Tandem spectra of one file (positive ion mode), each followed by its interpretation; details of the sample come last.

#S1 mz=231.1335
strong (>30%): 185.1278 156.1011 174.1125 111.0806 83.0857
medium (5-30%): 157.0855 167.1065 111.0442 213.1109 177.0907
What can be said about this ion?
C10H19N2O4+; most likely C10H18N2O4 as [M+H]+. No structure assigned. (p = 0.91). RT 7.7 min.
Structure candidates for C10H18N2O4 [M+H]+, most likely first: NC(=O)CCCCCCC(=O)NCC(=O)O (in silico): 0.12; NCC(=O)NC(=O)CCCCCCC(=O)O (in silico): 0.07; not listed: 0.81

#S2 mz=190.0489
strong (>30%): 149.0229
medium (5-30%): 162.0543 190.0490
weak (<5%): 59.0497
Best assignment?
Ion formula C10H8NO3+; adduct and structure open. (p = 0.99). RT 7.8 min.

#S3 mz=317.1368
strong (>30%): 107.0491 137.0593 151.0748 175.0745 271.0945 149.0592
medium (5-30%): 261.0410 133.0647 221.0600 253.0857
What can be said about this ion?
C18H21O5+; most likely C18H20O5 as [M+H]+. No structure assigned. (p = 0.95). RT 7.9 min.

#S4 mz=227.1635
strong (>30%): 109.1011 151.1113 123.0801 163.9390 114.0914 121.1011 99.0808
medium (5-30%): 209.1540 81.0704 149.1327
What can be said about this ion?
C13H23O3+; most likely C13H22O3 as [M+H]+. No structure assigned. (p = 0.96). RT 7.7 min.

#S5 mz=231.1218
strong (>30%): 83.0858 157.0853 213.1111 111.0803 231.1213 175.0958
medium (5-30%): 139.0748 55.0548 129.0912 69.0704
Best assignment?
C11H19O5+; most likely C11H18O5 as [M+H]+. No structure assigned. (p = 0.83). RT 7.6 min.
Structure candidates for C11H18O5 [M+H]+, most likely first: 8-(oxiran-2-ylmethoxy)-8-oxooctanoic acid, O=C(O)CCCCCCC(=O)OCC1CO1: 0.29; not listed: 0.71

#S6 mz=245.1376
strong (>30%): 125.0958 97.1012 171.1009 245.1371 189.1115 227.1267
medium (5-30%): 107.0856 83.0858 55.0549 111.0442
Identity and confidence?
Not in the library, but it fragments like Azelaic acid (O=C(O)CCCCCCCC(=O)O) offset by +56.0262 = +C3H4O. So [M+H]+ of C12H20O5. Treat the relationship as a lead only. RT 7.8 min.

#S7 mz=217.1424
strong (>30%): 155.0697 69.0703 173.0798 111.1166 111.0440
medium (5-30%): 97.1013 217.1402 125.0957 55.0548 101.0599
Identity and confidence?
C11H21O4+; most likely C11H20O4 as [M+H]+. No structure assigned. (p = 0.94). RT 7.6 min.

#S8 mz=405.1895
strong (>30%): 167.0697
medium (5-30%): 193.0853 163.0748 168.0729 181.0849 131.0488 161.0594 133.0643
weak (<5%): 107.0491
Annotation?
Level 3: related to the [M+H]+ ion of Hexahydrocurcumin, COc1cc(CCC(=O)CC(O)CCc2ccc(O)c(OC)c2)ccc1O, with +CH2O (+30.0106 Da). Formula C22H28O7, [M+H]+. The formula is firmer than the structure. RT 7.7 min.

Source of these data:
Organisms in the study include: Bacteria, Fungi
Instrument: Q Exactive Plus
Study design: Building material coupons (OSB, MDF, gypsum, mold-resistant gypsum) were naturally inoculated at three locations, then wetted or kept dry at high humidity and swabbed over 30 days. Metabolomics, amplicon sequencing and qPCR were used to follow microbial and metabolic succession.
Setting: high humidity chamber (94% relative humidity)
Material: building material coupon swab
Title: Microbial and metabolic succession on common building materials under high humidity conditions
Keywords: metabolomics, built environment
